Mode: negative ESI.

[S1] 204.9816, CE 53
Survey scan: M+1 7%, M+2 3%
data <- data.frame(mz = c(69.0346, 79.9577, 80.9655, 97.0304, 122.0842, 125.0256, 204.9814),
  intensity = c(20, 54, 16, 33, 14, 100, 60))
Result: Best ion formula, uncertain: C6H5O6S-. It comes off at 2.6 min.
Candidates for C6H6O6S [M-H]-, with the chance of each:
3-Hydroxy-2-methyl-4-pyrone sulfate, Cc1occc(=O)c1OS(=O)(=O)O, p=0.30
other, p=0.70
Peak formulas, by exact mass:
m/z 69.0346 C4H5O-
m/z 80.9655 HO3S-
m/z 97.0304 C5H5O2-
m/z 125.0256 C6H5O3- loss of SO3
m/z 204.9814 precursor

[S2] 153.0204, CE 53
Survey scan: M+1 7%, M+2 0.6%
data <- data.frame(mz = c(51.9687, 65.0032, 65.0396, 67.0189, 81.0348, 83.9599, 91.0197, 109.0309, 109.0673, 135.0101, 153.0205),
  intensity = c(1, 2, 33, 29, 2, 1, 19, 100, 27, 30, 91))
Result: C7H5O4-; most likely C7H6O4 as [M-H]-. No structure assigned. It comes off at 1.0 min.
Candidates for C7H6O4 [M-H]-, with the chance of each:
3,5-dihydroxybenzoic acid, O=C(O)c1cc(O)cc(O)c1, p=0.13
2,4-Dihydroxybenzoic acid, O=C(O)c1ccc(O)cc1O, p=0.08
2,6-Dihydroxybenzoic acid, O=C(O)c1c(O)cccc1O, p=0.07
other, p=0.72
Peak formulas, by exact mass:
m/z 65.0396 C5H5- loss of C2O4
m/z 67.0189 C4H3O- loss of C3H2O3
m/z 109.0309 C6H5O2- loss of CO2
m/z 153.0205 precursor

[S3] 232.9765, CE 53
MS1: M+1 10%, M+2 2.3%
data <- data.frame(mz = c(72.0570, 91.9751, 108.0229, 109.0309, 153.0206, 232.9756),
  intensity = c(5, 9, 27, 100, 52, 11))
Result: The ion is C7H5O7S-. Class: Organic sulfuric acids and derivatives. It comes off at 5.8 min.
Peak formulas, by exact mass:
m/z 108.0229 C6H4O2-•
m/z 109.0309 C6H5O2-
m/z 153.0206 C7H5O4- loss of SO3
m/z 232.9756 precursor

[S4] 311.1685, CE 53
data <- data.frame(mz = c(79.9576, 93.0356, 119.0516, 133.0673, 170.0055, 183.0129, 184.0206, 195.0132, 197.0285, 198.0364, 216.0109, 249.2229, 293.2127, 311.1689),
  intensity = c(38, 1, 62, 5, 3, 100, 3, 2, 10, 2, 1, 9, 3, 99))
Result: C17H27O3S-; most likely C17H28O3S as [M-H]-. No structure assigned. Class: Benzene and substituted derivatives. It comes off at 1.0 min.
Candidates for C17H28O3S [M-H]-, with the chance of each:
4-undecan-3-ylbenzenesulfonic acid, CCCCCCCCC(CC)c1ccc(S(=O)(=O)O)cc1, p=0.13
4-undecan-6-ylbenzenesulfonic acid, CCCCCC(CCCCC)c1ccc(S(=O)(=O)O)cc1, p=0.11
C11-LAS, CCCCCCC(CCCC)c1ccc(S(=O)(=O)O)cc1, p=0.07
4-undecan-2-ylbenzenesulfonic acid, CCCCCCCCCC(C)c1ccc(S(=O)(=O)O)cc1, p=0.07
other, p=0.62
Peak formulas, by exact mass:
m/z 119.0516 C8H7O-
m/z 133.0673 C9H9O-
m/z 183.0129 C8H7O3S-
m/z 197.0285 C9H9O3S-
m/z 311.1689 precursor

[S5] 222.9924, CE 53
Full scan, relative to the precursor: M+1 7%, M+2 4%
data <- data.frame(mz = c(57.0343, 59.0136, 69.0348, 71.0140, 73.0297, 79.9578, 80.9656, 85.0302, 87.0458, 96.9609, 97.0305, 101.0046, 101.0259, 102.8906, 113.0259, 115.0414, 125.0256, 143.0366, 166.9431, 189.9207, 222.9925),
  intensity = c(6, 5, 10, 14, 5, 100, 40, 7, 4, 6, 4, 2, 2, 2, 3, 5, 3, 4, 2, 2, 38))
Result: C6H7O7S-; most likely C6H8O7S as [M-H]-. No structure assigned. It comes off at 5.7 min.
Peak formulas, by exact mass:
m/z 57.0343 C3H5O-
m/z 59.0136 C2H3O2-
m/z 69.0348 C4H5O-
m/z 71.0140 C3H3O2-
m/z 73.0297 C3H5O2-
m/z 80.9656 HO3S-
m/z 85.0302 C4H5O2-
m/z 87.0458 C4H7O2-
m/z 96.9609 HO4S-
m/z 115.0414 C5H7O3-
m/z 222.9925 precursor

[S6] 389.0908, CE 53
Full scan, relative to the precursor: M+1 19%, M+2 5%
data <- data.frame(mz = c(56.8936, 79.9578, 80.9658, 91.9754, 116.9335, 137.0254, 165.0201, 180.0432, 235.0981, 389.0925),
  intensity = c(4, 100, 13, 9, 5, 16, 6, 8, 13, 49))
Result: C16H21O9S-; most likely C15H20O7S as [M+HCOO]-. No structure assigned. Another ion of the same compound would help confirm this. It comes off at 1.9 min.
Peak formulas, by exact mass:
m/z 80.9658 HO3S-
m/z 137.0254 C7H5O3-
m/z 165.0201 C8H5O4-
m/z 235.0981 C13H15O4-
m/z 389.0925 precursor

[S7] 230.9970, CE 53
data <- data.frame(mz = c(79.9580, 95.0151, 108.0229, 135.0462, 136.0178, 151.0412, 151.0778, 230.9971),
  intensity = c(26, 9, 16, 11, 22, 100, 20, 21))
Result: C8H7O6S-; most likely C8H8O6S as [M-H]-. No structure assigned. Class: Organic sulfuric acids and derivatives. It comes off at 2.3 min.
Peak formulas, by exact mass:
m/z 95.0151 C5H3O2-
m/z 108.0229 C6H4O2-•
m/z 135.0462 C8H7O2- loss of O4S
m/z 136.0178 C7H4O3-•
m/z 151.0412 C8H7O3- loss of SO3
m/z 230.9971 precursor

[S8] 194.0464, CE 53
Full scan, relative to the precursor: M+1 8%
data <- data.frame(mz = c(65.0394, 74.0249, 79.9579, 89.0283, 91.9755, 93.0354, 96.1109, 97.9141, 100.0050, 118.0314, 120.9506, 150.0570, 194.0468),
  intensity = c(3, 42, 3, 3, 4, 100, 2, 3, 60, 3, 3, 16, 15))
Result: The ion is C9H8NO4-. Class: Carboxylic acids and derivatives. It comes off at 3.5 min.
Peak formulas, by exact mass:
m/z 74.0249 C2H4NO2-
m/z 93.0354 C6H5O-
m/z 100.0050 C3H2NO3- loss of C6H6O
m/z 150.0570 C8H8NO2- loss of CO2
m/z 194.0468 precursor

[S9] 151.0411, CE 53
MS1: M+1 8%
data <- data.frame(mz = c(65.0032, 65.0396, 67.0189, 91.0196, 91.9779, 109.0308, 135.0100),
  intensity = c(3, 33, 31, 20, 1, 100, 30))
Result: The ion is C8H7O3-. It comes off at 1.6 min.
Peak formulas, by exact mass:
m/z 65.0396 C5H5- loss of C3H2O3
m/z 67.0189 C4H3O- loss of C4H4O2
m/z 109.0308 C6H5O2- loss of C2H2O

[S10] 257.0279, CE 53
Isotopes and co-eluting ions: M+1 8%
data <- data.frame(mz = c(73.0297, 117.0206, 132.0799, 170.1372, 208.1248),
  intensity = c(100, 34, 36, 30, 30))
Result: The ion is C8H10NaO8-. Another ion of the same compound would help confirm this. It comes off at 2.1 min.
Peak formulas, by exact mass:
m/z 73.0297 C3H5O2-
m/z 117.0206 C4H5O4-

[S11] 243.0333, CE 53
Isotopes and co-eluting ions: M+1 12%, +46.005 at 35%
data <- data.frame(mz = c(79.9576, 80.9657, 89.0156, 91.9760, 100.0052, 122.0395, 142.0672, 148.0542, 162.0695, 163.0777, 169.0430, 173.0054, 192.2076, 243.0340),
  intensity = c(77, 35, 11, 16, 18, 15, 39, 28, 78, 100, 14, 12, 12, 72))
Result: C10H11O5S-; most likely C10H12O5S as [M-H]-. No structure assigned. Class: Organic sulfuric acids and derivatives. It comes off at 2.0 min.
Peak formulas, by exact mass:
m/z 80.9657 HO3S-
m/z 148.0542 C9H8O2-•
m/z 162.0695 C10H10O2-•
m/z 163.0777 C10H11O2- loss of SO3
m/z 243.0340 precursor

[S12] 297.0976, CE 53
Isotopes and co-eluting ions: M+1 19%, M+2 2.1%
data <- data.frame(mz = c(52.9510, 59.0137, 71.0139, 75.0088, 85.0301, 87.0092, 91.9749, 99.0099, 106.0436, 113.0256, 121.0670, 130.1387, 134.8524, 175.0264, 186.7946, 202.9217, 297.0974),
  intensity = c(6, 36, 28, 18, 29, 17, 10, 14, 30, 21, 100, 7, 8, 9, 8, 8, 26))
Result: C14H17O7-; most likely C14H18O7 as [M-H]-. No structure assigned. Class: Organooxygen compounds. It comes off at 3.2 min.
Candidates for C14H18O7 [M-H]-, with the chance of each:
4-ethylphenol glucuronide, CCc1ccc(OC2OC(C(=O)O)C(O)C(O)C2O)cc1, p=0.17
6-(3-ethylphenoxy)-3,4,5-trihydroxyoxane-2-carboxylic acid, CCc1cccc(OC2OC(C(=O)O)C(O)C(O)C2O)c1, p=0.05
CCc1ccccc1OC1OC(C(=O)O)C(O)C(O)C1O (in silico), p=0.03
other, p=0.75
Peak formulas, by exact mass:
m/z 59.0137 C2H3O2-
m/z 71.0139 C3H3O2-
m/z 75.0088 C2H3O3-
m/z 85.0301 C4H5O2-
m/z 87.0092 C3H3O3-
m/z 99.0099 C4H3O3-
m/z 106.0436 C7H6O-•
m/z 113.0256 C5H5O3-
m/z 121.0670 C8H9O-
m/z 175.0264 C6H7O6-
m/z 297.0974 precursor

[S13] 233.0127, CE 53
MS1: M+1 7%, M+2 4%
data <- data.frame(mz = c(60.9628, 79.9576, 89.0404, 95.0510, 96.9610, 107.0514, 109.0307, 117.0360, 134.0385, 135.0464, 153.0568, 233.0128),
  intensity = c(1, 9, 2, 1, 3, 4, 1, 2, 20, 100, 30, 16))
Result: C8H9O6S-; most likely C8H10O6S as [M-H]-. No structure assigned. Class: Organic sulfuric acids and derivatives. It comes off at 2.4 min.
Candidates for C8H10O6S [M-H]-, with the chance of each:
CC(O)c1ccc(O)c(OS(=O)(=O)O)c1 (in silico), p=0.13
CC(O)c1ccc(OS(=O)(=O)O)c(O)c1 (in silico), p=0.04
other, p=0.83
Peak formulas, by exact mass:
m/z 134.0385 C8H6O2-•
m/z 135.0464 C8H7O2- loss of H2O4S
m/z 153.0568 C8H9O3- loss of SO3
m/z 233.0128 precursor

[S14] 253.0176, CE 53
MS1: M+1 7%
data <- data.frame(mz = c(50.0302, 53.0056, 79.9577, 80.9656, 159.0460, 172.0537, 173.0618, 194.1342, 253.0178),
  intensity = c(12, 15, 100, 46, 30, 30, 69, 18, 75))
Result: C11H9O5S-; most likely C11H10O5S as [M-H]-. No structure assigned. Class: Naphthalenes. It comes off at 2.5 min.
Candidates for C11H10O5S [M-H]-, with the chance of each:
Cc1cc(OS(=O)(=O)O)c2ccccc2c1O (in silico), p=0.15
1,4-dihydroxy-3-methylnaphthalene-2-sulfonic acid, Cc1c(S(=O)(=O)O)c(O)c2ccccc2c1O, p=0.06
menadione sulfonic acid, CC1(S(=O)(=O)O)CC(=O)c2ccccc2C1=O, p=0.04
(4-hydroxy-2-methylnaphthalen-1-yl) hydrogen sulfate, Cc1cc(O)c2ccccc2c1OS(=O)(=O)O (in silico), p=0.03
other, p=0.72
Peak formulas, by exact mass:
m/z 80.9656 HO3S-
m/z 159.0460 C10H7O2- loss of CH2O3S
m/z 172.0537 C11H8O2-•
m/z 173.0618 C11H9O2- loss of SO3
m/z 253.0178 precursor

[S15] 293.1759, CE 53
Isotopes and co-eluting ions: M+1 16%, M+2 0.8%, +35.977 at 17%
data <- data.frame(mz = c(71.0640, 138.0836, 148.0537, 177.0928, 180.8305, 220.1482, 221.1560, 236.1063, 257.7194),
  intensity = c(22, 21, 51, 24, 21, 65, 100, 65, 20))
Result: C17H25O4-; most likely C17H26O4 as [M-H]-. No structure assigned. It comes off at 1.1 min.
Candidates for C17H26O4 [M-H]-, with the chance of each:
CC(C)(C)C1=CC(O)(CCC(=O)O)C=C(C(C)(C)C)C1=O, p=0.32
2-(3,5-ditert-butyl-4-hydroxyphenoxy)propanoic acid, CC(Oc1cc(C(C)(C)C)c(O)c(C(C)(C)C)c1)C(=O)O, p=0.10
other, p=0.58
Peak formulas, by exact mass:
m/z 148.0537 C9H8O2-•
m/z 177.0928 C11H13O2-
m/z 220.1482 C14H20O2-•
m/z 221.1560 C14H21O2- loss of C3H4O2
m/z 236.1063 C13H16O4-•

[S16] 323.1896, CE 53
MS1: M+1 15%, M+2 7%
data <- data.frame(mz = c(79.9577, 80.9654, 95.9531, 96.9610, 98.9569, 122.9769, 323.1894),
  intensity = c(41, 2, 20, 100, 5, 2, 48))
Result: C15H31O5S-; most likely C15H32O5S as [M-H]-. No structure assigned. Class: Organic sulfuric acids and derivatives. It comes off at 0.9 min.
Candidates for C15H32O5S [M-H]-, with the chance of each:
2-tridecoxyethyl hydrogen sulfate, CCCCCCCCCCCCCOCCOS(=O)(=O)O, p=0.61
other, p=0.39
Peak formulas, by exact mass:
m/z 96.9610 HO4S-
m/z 323.1894 precursor

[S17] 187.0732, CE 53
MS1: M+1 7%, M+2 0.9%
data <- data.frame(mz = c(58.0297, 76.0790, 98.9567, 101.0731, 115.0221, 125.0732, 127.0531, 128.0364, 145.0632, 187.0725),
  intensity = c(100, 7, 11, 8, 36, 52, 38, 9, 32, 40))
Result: The ion is C7H11N2O4-. Class: Carboxylic acids and derivatives. It comes off at 5.4 min.
Peak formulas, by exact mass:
m/z 58.0297 C2H4NO-
m/z 101.0731 C4H9N2O- loss of C3H2O3
m/z 125.0732 C6H9N2O- loss of CH2O3
m/z 128.0364 C5H6NO3- loss of C2H5NO
m/z 145.0632 C5H9N2O3- loss of C2H2O
m/z 187.0725 precursor

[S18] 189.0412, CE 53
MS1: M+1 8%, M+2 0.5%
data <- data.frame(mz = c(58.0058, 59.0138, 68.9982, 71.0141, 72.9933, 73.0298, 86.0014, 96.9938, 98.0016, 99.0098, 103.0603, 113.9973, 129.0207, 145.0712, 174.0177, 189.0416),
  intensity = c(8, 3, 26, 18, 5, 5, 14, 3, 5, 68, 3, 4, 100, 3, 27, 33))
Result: The ion is C7H9O6-. It comes off at 3.9 min.
Peak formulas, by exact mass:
m/z 68.9982 C3HO2-
m/z 71.0141 C3H3O2-
m/z 72.9933 C2HO3-
m/z 73.0298 C3H5O2-
m/z 99.0098 C4H3O3- loss of C3H6O3
m/z 129.0207 C5H5O4- loss of C2H4O2
m/z 174.0177 C6H6O6-•
m/z 189.0416 precursor

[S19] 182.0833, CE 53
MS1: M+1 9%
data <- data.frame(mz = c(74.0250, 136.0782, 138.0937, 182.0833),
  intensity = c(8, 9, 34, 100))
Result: The ion is C9H12NO3-. It comes off at 1.5 min.
Peak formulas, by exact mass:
m/z 74.0250 C2H4NO2-
m/z 136.0782 C8H10NO- loss of CH2O2
m/z 138.0937 C8H12NO- loss of CO2
m/z 182.0833 precursor

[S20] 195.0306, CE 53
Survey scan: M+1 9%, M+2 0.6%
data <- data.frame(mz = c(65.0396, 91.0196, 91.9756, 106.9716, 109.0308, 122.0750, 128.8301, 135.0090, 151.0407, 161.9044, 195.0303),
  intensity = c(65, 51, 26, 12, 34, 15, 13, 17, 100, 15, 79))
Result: The ion is C9H7O5-. It comes off at 1.3 min.
Peak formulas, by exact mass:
m/z 65.0396 C5H5-
m/z 109.0308 C6H5O2- loss of C3H2O3
m/z 151.0407 C8H7O3- loss of CO2
m/z 195.0303 precursor

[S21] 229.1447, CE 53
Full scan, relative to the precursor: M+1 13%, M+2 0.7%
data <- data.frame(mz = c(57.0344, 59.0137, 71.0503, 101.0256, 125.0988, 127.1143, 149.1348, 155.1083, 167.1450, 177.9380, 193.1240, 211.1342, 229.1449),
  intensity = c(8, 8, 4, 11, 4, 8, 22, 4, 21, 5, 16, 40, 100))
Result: The ion is C12H21O4-. It comes off at 1.0 min.
Peak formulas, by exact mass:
m/z 57.0344 C3H5O-
m/z 59.0137 C2H3O2-
m/z 71.0503 C4H7O-
m/z 101.0256 C4H5O3-
m/z 149.1348 C11H17- loss of CH4O4
m/z 155.1083 C9H15O2- loss of C3H6O2
m/z 167.1450 C11H19O- loss of CH2O3
m/z 193.1240 C12H17O2- loss of 2 H2O
m/z 211.1342 C12H19O3- loss of H2O
m/z 229.1449 precursor

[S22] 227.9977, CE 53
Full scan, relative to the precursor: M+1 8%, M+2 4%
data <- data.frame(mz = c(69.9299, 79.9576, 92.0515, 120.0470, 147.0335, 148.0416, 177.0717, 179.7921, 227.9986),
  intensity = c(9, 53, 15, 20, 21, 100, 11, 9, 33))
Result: The ion is C8H6NO5S-. It comes off at 5.3 min.
Peak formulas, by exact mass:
m/z 92.0515 C6H6N-
m/z 147.0335 C8H5NO2-•
m/z 148.0416 C8H6NO2- loss of SO3
m/z 227.9986 precursor

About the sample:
Source: Rattus norvegicus
Acquired on: Thermo Q Exactive Orbitrap
Preparation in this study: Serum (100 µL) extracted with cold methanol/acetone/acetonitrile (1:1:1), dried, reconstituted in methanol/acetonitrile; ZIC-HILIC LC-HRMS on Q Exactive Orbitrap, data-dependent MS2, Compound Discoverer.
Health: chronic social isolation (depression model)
Time: 3 weeks treatment
Treatment: vehicle (saline)
Material: serum
Sample metadata: group: Chronic social isolation
Study: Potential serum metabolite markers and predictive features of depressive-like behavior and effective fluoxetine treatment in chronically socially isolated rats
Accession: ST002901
